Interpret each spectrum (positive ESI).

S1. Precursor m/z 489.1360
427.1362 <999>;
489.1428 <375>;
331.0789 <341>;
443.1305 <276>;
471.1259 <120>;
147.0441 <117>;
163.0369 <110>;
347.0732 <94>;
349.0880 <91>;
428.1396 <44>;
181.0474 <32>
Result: Likely formula C22H26O11 ([M+Na]+, ion C22H26NaO11+). Elutes at 196 s.
Fragment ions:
  471.1259 C22H24NaO10+
  443.1305 C21H24NaO9+
  427.1362 C21H24NaO8+
  347.0732 C15H16NaO8+
  331.0789 C15H16NaO7+
  163.0369 C7H8NaO3+
  147.0441 C9H7O2+

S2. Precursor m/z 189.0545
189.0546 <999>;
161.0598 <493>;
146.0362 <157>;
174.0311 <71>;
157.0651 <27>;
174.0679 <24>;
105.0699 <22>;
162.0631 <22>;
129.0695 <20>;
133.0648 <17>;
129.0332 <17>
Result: Ion formula C11H9O3+; adduct and structure open. Elutes at 197 s.
Fragment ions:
  189.0546 precursor
  174.0311 C10H6O3+•
  161.0598 C10H9O2+
  146.0362 C9H6O2+•
  105.0699 C8H9+

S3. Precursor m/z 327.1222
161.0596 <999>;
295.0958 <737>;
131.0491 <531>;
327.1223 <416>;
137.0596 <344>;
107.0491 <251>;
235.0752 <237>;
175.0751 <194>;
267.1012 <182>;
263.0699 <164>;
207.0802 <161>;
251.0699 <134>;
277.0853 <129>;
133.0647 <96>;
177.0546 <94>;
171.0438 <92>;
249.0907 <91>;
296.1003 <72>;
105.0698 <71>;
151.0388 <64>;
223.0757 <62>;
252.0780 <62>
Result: Ion formula C19H19O5+; adduct and structure open. Elutes at 197 s.
Fragment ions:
  327.1223 precursor
  295.0958 C18H15O4+
  277.0853 C18H13O3+
  267.1012 C17H15O3+
  263.0699 C17H11O3+
  251.0699 C16H11O3+
  249.0907 C17H13O2+
  235.0752 C16H11O2+
  223.0757 C15H11O2+
  207.0802 C15H11O+
  177.0546 C10H9O3+
  175.0751 C11H11O2+
  171.0438 C11H7O2+
  161.0596 C10H9O2+
  151.0388 C8H7O3+
  137.0596 C8H9O2+
  133.0647 C9H9O+
  131.0491 C9H7O+
  107.0491 C7H7O+
  105.0698 C8H9+

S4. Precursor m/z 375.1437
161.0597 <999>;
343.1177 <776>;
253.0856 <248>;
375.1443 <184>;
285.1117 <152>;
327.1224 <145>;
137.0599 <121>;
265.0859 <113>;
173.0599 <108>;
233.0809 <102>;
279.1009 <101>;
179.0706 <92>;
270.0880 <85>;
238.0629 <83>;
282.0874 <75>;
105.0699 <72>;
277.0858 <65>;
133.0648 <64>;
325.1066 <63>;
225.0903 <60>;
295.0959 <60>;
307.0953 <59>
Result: Likely formula C20H22O7 ([M+H]+, ion C20H23O7+). Elutes at 197 s.
Fragment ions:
  375.1443 precursor
  343.1177 C19H19O6+
  327.1224 C19H19O5+
  325.1066 C19H17O5+
  307.0953 C19H15O4+
  295.0959 C18H15O4+
  285.1117 C17H17O4+
  279.1009 C18H15O3+
  277.0858 C18H13O3+
  265.0859 C17H13O3+
  253.0856 C16H13O3+
  233.0809 C13H13O4+
  225.0903 C15H13O2+
  179.0706 C10H11O3+
  173.0599 C11H9O2+
  161.0597 C10H9O2+
  137.0599 C8H9O2+
  133.0648 C9H9O+
  105.0699 C8H9+

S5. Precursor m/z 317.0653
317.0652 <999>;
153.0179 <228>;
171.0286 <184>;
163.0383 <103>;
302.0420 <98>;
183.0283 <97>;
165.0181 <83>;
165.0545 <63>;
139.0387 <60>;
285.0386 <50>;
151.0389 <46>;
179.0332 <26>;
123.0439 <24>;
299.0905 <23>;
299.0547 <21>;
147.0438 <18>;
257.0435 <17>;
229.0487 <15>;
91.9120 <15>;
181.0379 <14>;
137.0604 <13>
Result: Ion formula C16H13O7+; adduct and structure open. Elutes at 198 s.
Fragment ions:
  317.0652 precursor
  302.0420 C15H10O7+•
  299.0547 C16H11O6+
  285.0386 C15H9O6+
  257.0435 C14H9O5+
  229.0487 C13H9O4+
  183.0283 C8H7O5+
  179.0332 C9H7O4+
  171.0286 C7H7O5+
  165.0545 C9H9O3+
  165.0181 C8H5O4+
  163.0383 C9H7O3+
  153.0179 C7H5O4+
  151.0389 C8H7O3+
  147.0438 C9H7O2+
  139.0387 C7H7O3+
  137.0604 C8H9O2+
  123.0439 C7H7O2+

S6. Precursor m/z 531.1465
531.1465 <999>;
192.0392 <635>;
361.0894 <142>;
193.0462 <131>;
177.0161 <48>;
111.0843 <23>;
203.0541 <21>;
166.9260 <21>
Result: Likely formula C24H28O12 ([M+Na]+, ion C24H28NaO12+). Elutes at 198 s.
Fragment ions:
  531.1465 precursor
  361.0894 C16H18NaO8+
  193.0462 C8H10NaO4+
  192.0392 C8H9NaO4+•
  177.0161 C7H6NaO4+
Candidates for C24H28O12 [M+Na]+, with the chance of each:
  0.16 COc1cc(C=CC(=O)OCC2OC(Oc3c(OC)cc(O)cc3OC)C(O)C(O)C2O)ccc1O (in silico)
  0.84 something else

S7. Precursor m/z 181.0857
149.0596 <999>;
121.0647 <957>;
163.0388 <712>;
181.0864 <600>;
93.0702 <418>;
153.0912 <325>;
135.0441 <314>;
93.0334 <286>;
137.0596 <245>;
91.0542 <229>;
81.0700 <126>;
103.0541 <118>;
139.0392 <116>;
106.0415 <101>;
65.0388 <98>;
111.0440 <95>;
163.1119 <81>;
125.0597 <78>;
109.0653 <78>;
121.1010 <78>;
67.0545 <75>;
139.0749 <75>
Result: Ion formula C10H13O3+; adduct and structure open. Elutes at 199 s.
Fragment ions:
  181.0864 precursor
  153.0912 C9H13O2+
  149.0596 C9H9O2+
  139.0749 C8H11O2+
  139.0392 C7H7O3+
  137.0596 C8H9O2+
  135.0441 C8H7O2+
  125.0597 C7H9O2+
  121.0647 C8H9O+
  111.0440 C6H7O2+
  109.0653 C7H9O+
  106.0415 C7H6O+•
  103.0541 C8H7+
  93.0702 C7H9+
  93.0334 C6H5O+
  91.0542 C7H7+
  81.0700 C6H9+
  67.0545 C5H7+
  65.0388 C5H5+

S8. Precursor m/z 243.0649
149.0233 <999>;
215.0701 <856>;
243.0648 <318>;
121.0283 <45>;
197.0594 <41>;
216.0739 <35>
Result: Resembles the [M]+ spectrum of Pelargonidin (Oc1ccc(-c2[o+]c3cc(O)cc(O)c3cc2O)cc1, m/z 271.0601); the precursor differs by -CO. That gives C14H11O4+. The formula is firmer than the structure. Elutes at 199 s.
Fragment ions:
  243.0648 precursor
  215.0701 C13H11O3+
  197.0594 C13H9O2+
  149.0233 C8H5O3+
  121.0283 C7H5O2+

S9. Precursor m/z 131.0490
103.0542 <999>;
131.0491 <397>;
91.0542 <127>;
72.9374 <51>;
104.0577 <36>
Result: Ion formula C9H7O+; adduct and structure open. Class: Cinnamic acids and derivatives. May be an in-source fragment of S3. Elutes at 200 s.
Fragment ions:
  131.0491 precursor
  103.0542 C8H7+

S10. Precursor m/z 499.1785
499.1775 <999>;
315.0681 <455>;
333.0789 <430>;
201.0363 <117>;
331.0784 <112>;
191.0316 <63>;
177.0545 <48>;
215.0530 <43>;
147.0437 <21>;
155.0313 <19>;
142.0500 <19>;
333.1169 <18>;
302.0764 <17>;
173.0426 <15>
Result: Likely formula C21H32O12 ([M+Na]+, ion C21H32NaO12+). Elutes at 200 s.
Fragment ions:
  499.1775 precursor
  333.1169 C14H21O9+
  333.0789 C11H18NaO10+
  315.0681 C11H16NaO9+
  215.0530 C7H12NaO6+
  201.0363 C6H10NaO6+
  191.0316 C8H8NaO4+
  177.0545 C10H9O3+
  155.0313 C5H8NaO4+
  147.0437 C9H7O2+

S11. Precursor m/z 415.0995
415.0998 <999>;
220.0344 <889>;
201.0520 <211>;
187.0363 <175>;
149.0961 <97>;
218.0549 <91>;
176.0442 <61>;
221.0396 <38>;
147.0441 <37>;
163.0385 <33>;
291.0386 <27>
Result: Likely formula C19H20O9 ([M+Na]+, ion C19H20NaO9+). Elutes at 200 s.
Fragment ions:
  415.0998 precursor
  220.0344 C9H9NaO5+•
  218.0549 C10H11NaO4+•
  201.0520 C10H10NaO3+
  187.0363 C9H8NaO3+
  149.0961 C10H13O+
  147.0441 C9H7O2+
Candidates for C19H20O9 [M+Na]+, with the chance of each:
  0.16 COc1cc(C(=O)C(CO)Oc2c(OC)cc(C(=O)O)cc2OC)ccc1O (in silico)
  0.84 something else

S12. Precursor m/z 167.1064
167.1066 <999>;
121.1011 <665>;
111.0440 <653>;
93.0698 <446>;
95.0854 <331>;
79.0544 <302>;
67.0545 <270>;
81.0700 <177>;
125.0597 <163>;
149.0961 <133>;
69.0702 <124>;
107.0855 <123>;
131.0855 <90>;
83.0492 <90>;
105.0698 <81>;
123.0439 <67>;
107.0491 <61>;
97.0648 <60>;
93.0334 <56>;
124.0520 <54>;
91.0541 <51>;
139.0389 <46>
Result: Ion formula C10H15O2+; adduct and structure open. Elutes at 201 s.
Fragment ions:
  167.1066 precursor
  149.0961 C10H13O+
  131.0855 C10H11+
  125.0597 C7H9O2+
  123.0439 C7H7O2+
  121.1011 C9H13+
  111.0440 C6H7O2+
  107.0855 C8H11+
  107.0491 C7H7O+
  105.0698 C8H9+
  97.0648 C6H9O+
  95.0854 C7H11+
  93.0698 C7H9+
  93.0334 C6H5O+
  91.0541 C7H7+
  83.0492 C5H7O+
  81.0700 C6H9+
  79.0544 C6H7+
  69.0702 C5H9+
  67.0545 C5H7+

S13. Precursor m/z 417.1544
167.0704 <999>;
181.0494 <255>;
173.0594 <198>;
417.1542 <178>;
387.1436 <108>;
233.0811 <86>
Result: Ion formula C22H25O8+; adduct and structure open. Elutes at 202 s.
Fragment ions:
  417.1542 precursor
  387.1436 C21H23O7+
  233.0811 C13H13O4+
  181.0494 C9H9O4+
  173.0594 C11H9O2+
  167.0704 C9H11O3+
Candidates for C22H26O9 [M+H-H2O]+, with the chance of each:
  0.34 Ciwujiatone, COc1cc(C(=O)C2COC(c3cc(OC)c(O)c(OC)c3)C2CO)cc(OC)c1O
  0.66 something else

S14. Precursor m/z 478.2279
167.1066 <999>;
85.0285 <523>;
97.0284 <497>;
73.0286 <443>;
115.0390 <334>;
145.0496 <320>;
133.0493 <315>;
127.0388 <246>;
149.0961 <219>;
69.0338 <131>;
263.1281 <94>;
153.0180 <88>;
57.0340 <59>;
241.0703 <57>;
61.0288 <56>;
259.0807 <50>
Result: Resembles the [M+NH4]+ spectrum of jasminoside R (CC1=C(C(=O)OC2OC(COC3OC(CO)C(O)C(O)C3O)C(O)C(O)C2O)C(C)(C)CC=C1, m/z 508.2389); the precursor differs by -CH2O. So [M+NH4]+ of C21H32O11. The formula is firmer than the structure. Elutes at 203 s.
Fragment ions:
  259.0807 C11H15O7+
  241.0703 C11H13O6+
  167.1066 C10H15O2+
  149.0961 C10H13O+
  145.0496 C6H9O4+
  133.0493 C5H9O4+
  127.0388 C6H7O3+
  115.0390 C5H7O3+
  97.0284 C5H5O2+
  85.0285 C4H5O2+
  73.0286 C3H5O2+
  69.0338 C4H5O+
  61.0288 C2H5O2+
  57.0340 C3H5O+

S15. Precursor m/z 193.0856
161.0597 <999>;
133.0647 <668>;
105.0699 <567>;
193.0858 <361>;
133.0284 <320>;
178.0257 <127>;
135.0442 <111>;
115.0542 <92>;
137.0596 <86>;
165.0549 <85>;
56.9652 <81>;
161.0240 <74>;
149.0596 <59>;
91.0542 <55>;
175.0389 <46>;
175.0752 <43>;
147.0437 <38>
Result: Ion formula C11H13O3+; adduct and structure open. Class: Phenols. Elutes at 204 s.
Fragment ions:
  193.0858 precursor
  175.0752 C11H11O2+
  165.0549 C9H9O3+
  161.0597 C10H9O2+
  149.0596 C9H9O2+
  137.0596 C8H9O2+
  135.0442 C8H7O2+
  133.0647 C9H9O+
  133.0284 C8H5O2+
  115.0542 C9H7+
  105.0699 C8H9+
  91.0542 C7H7+

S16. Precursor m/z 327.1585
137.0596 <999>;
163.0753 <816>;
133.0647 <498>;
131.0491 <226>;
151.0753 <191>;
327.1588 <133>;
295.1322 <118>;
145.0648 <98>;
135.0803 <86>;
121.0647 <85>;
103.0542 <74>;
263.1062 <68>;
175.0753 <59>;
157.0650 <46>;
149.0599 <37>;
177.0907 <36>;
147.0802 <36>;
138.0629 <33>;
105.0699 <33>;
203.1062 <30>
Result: Ion formula C20H23O4+; adduct and structure open. Elutes at 205 s.
Fragment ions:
  327.1588 precursor
  295.1322 C19H19O3+
  263.1062 C18H15O2+
  175.0753 C11H11O2+
  163.0753 C10H11O2+
  157.0650 C11H9O+
  151.0753 C9H11O2+
  145.0648 C10H9O+
  137.0596 C8H9O2+
  135.0803 C9H11O+
  133.0647 C9H9O+
  131.0491 C9H7O+
  121.0647 C8H9O+
  103.0542 C8H7+
Candidates, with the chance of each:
  0.30 Secoisolariciresinol, COc1cc(CC(CO)C(CO)Cc2ccc(O)c(OC)c2)ccc1O as [M+H-2H2O]+
  0.03 COc1ccc2c(c1)CC(C1COc3ccc(OC)cc3C1)CO2 as [M+H]+
  0.67 something else

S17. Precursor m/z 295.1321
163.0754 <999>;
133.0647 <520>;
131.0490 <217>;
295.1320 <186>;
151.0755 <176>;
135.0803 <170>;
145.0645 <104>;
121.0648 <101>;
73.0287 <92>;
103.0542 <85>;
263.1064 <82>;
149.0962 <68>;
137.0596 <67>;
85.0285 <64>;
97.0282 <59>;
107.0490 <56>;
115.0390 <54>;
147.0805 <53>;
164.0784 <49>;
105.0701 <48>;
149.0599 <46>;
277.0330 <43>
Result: Ion formula C19H19O3+; adduct and structure open. Elutes at 206 s.
Fragment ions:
  295.1320 precursor
  263.1064 C18H15O2+
  163.0754 C10H11O2+
  151.0755 C9H11O2+
  149.0962 C10H13O+
  149.0599 C9H9O2+
  147.0805 C10H11O+
  145.0645 C10H9O+
  137.0596 C8H9O2+
  135.0803 C9H11O+
  133.0647 C9H9O+
  131.0490 C9H7O+
  121.0648 C8H9O+
  115.0390 C5H7O3+
  107.0490 C7H7O+
  105.0701 C8H9+
  103.0542 C8H7+
  97.0282 C5H5O2+
  85.0285 C4H5O2+
  73.0287 C3H5O2+

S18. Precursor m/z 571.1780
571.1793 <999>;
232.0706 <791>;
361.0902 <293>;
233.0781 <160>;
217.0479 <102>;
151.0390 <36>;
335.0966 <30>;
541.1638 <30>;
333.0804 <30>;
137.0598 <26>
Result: Likely formula C27H32O12 ([M+Na]+, ion C27H32NaO12+). Class: Organooxygen compounds. Elutes at 206 s.
Fragment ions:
  571.1793 precursor
  361.0902 C16H18NaO8+
  233.0781 C11H14NaO4+
  232.0706 C11H13NaO4+•
  217.0479 C10H10NaO4+
  151.0390 C8H7O3+
Candidates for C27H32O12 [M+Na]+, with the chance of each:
  0.12 COc1cc(C=CC(=O)OCC2OC(Oc3c(OC)cc(C=CCO)cc3OC)C(O)C(O)C2O)ccc1O (in silico)
  0.88 something else

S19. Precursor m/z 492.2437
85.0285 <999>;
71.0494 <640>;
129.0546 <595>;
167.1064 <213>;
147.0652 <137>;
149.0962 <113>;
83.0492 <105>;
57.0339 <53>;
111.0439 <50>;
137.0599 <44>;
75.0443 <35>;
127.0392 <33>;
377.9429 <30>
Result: Likely formula C22H34O11 ([M+NH4]+, ion C22H38NO11+). Elutes at 207 s.
Fragment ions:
  167.1064 C10H15O2+
  149.0962 C10H13O+
  147.0652 C6H11O4+
  137.0599 C8H9O2+
  129.0546 C6H9O3+
  111.0439 C6H7O2+
  85.0285 C4H5O2+
  83.0492 C5H7O+
  71.0494 C4H7O+
  57.0339 C3H5O+

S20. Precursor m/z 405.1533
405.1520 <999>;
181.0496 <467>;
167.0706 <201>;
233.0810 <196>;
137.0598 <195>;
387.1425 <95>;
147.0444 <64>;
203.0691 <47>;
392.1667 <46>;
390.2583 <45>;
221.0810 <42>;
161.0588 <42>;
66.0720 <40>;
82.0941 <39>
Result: Likely formula C21H24O8 ([M+H]+, ion C21H25O8+). Elutes at 207 s.
Fragment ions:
  405.1520 precursor
  387.1425 C21H23O7+
  233.0810 C13H13O4+
  221.0810 C12H13O4+
  181.0496 C9H9O4+
  167.0706 C9H11O3+
  161.0588 C10H9O2+
  147.0444 C9H7O2+
  137.0598 C8H9O2+
Candidates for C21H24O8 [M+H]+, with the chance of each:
  0.46 COc1cc(C2OCC(C(=O)c3cc(OC)c(O)c(OC)c3)C2CO)ccc1O
  0.54 something else

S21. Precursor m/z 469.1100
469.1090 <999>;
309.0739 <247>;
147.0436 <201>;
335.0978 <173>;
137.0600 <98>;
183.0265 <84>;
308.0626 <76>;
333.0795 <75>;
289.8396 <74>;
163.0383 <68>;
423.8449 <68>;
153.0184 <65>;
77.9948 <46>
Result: Likely formula C22H22O10 ([M+Na]+, ion C22H22NaO10+). Elutes at 207 s.
Fragment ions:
  469.1090 precursor
  309.0739 C16H14NaO5+
  183.0265 C6H8NaO5+
  163.0383 C9H7O3+
  153.0184 C7H5O4+
  147.0436 C9H7O2+
  137.0600 C8H9O2+

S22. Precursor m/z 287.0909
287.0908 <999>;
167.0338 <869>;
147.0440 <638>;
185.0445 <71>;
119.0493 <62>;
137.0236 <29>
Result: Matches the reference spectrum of Sakuranetin. Formula C16H14O5, ion [M+H]+, structure COc1cc(O)c2c(c1)OC(c1ccc(O)cc1)CC2=O. Elutes at 209 s.
Fragment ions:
  287.0908 precursor
  167.0338 C8H7O4+
  147.0440 C9H7O2+
  119.0493 C8H7O+

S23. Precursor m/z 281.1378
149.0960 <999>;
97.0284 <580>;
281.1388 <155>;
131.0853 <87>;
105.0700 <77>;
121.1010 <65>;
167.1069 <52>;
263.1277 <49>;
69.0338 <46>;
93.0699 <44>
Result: Ion formula C15H21O5+; adduct and structure open. Elutes at 209 s.
Fragment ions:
  281.1388 precursor
  263.1277 C15H19O4+
  167.1069 C10H15O2+
  149.0960 C10H13O+
  131.0853 C10H11+
  121.1010 C9H13+
  105.0700 C8H9+
  97.0284 C5H5O2+
  93.0699 C7H9+
  69.0338 C4H5O+

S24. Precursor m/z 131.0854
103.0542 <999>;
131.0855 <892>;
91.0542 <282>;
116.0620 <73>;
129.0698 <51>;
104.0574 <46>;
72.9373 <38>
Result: Ion formula C10H11+; adduct and structure open. Elutes at 210 s.
Fragment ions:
  131.0855 precursor
  103.0542 C8H7+
  91.0542 C7H7+

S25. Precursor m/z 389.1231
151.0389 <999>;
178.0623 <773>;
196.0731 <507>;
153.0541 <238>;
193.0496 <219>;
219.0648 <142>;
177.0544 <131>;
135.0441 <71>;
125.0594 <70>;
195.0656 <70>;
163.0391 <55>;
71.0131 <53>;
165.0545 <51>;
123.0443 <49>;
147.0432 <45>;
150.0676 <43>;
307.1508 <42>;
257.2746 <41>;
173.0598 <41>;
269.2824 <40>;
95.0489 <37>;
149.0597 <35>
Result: Likely formula C20H20O8 ([M+H]+, ion C20H21O8+). Elutes at 210 s.
Fragment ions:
  219.0648 C12H11O4+
  196.0731 C10H12O4+•
  195.0656 C10H11O4+
  193.0496 C10H9O4+
  178.0623 C10H10O3+•
  177.0544 C10H9O3+
  173.0598 C11H9O2+
  165.0545 C9H9O3+
  163.0391 C9H7O3+
  153.0541 C8H9O3+
  151.0389 C8H7O3+
  147.0432 C9H7O2+
  135.0441 C8H7O2+
  125.0594 C7H9O2+
  123.0443 C7H7O2+
  71.0131 C3H3O2+
Candidates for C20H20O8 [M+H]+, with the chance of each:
  0.27 COc1cc(C2Oc3cc(C=CC=O)cc(OC)c3OC2CO)cc(O)c1O
  0.73 something else

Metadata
Sample origin: Mus musculus
MS platform: Q Exactive
Social defeat: SD
Time: day -1
Method: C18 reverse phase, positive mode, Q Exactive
Latitude and longitude as deposited: 40.10 N, 107.25 W
Material: feces
Setting: chronic disruption of rhythms
Strain: C57BL/6N
Treatment: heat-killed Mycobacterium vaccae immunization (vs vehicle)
Data set: ONR Primary - Stool
